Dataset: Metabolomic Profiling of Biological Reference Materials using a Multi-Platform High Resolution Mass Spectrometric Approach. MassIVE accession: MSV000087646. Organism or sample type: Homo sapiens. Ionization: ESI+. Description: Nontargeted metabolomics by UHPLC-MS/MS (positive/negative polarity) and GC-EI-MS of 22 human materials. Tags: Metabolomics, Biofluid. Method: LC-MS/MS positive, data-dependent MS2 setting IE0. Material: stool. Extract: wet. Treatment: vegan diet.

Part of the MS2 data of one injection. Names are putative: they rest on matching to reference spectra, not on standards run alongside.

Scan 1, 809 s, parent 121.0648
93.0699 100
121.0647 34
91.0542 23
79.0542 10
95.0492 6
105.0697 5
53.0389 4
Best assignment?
Assigned ions: 95.0492 C6H7O+, 93.0699 C7H9+, 91.0542 C7H7+, 79.0542 C6H7+. The ion is C8H9O+.

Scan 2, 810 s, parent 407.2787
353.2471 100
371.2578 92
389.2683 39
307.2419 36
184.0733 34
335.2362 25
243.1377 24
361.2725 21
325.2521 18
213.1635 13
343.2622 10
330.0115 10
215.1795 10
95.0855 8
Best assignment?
Fragment formulas: 389.2683 C24H37O4+, 371.2578 C24H35O3+, 353.2471 C24H33O2+. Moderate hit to 3-alpha-7-beta-12-keto, O=C(O)CCC(C)C1CCC2C3C(O)CC4CC(O)CCC4(C)C3CC(=O)C12C; C24H38O5 as [M+H]+. The formula is firmer than the structure. Compound class: Lipids and lipid-like molecules / Steroids and steroid derivatives.

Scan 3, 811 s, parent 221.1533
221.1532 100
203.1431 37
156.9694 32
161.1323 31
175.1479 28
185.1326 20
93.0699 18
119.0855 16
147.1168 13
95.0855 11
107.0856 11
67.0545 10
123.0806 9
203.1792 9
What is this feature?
Fragments: 203.1431 C14H19O+, 185.1326 C14H17+, 175.1479 C13H19+, 161.1323 C12H17+, 119.0855 C9H11+, 93.0699 C7H9+. The ion is C14H21O2+.

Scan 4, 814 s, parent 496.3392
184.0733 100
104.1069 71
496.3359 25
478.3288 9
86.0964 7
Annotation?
Peaks explained: 478.3288 C24H49NO6P+, 184.0733 C5H15NO4P+, 104.1069 C5H14NO+, 86.0964 C5H12N+. LPC 16:0, C24H50NO7P, [M+H]+; lysophosphatidylcholine by its class-specific fragments. Branching and the place of the chain on the backbone are not determined.

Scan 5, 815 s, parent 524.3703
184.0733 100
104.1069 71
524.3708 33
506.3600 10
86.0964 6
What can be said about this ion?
Main product ions: 506.3600 C26H53NO6P+, 184.0733 C5H15NO4P+, 104.1069 C5H14NO+, 86.0964 C5H12N+. [M+H]+ of LPC 18:0, C26H54NO7P (rule-based lipid annotation). The spectrum gives chain length, not branching or attachment site.

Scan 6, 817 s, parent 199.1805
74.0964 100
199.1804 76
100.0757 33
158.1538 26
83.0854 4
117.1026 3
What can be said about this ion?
Likely formula C11H22N2O ([M+H]+, ion C11H23N2O+). Likely class: Organic carbonic acids and derivatives.
Chance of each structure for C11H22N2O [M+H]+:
  3-cyclohexyl-1,1-diethylurea, CCN(CC)C(=O)NC1CCCCC1 (30%)
  other (70%)

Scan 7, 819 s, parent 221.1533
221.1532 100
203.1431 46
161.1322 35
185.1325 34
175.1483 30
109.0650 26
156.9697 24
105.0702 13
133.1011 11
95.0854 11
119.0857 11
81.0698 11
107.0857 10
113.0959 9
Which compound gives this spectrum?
Assigned ions: 203.1431 C14H19O+, 161.1322 C12H17+. The ion is C14H21O2+.

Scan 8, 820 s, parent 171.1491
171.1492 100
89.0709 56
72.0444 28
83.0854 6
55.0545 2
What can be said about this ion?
Fragment formulas: 89.0709 C3H9N2O+, 83.0854 C6H11+, 72.0444 C3H6NO+. Likely formula C9H18N2O ([M+H]+, ion C9H19N2O+).
Chance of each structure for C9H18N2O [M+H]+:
  3-Cyclohexyl-1,1-dimethylurea, CN(C)C(=O)NC1CCCCC1 (28%)
  other (72%)

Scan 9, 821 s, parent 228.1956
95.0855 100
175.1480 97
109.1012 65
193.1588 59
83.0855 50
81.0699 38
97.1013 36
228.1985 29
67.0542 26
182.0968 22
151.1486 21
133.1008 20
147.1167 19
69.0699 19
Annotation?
Peaks explained: 193.1588 C13H21O+, 175.1480 C13H19+, 109.1012 C8H13+, 95.0855 C7H11+, 83.0855 C6H11+, 81.0699 C6H9+. The ion is C13H26NO2+. Likely class: Fatty Acyls.

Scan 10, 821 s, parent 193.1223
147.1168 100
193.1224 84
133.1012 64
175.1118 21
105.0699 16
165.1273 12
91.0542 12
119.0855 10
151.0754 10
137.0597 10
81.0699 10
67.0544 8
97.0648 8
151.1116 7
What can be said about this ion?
The ion is C12H17O2+.

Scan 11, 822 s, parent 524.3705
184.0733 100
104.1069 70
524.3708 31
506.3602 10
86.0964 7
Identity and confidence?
Main product ions: 506.3602 C26H53NO6P+, 184.0733 C5H15NO4P+, 104.1069 C5H14NO+, 86.0964 C5H12N+. Lipid: LPC 18:0 (C26H54NO7P, [M+H]+).

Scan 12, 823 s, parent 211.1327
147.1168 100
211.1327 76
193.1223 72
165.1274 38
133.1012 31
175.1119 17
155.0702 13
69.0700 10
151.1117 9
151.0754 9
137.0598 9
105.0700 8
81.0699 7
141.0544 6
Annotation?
The ion is C12H19O3+.
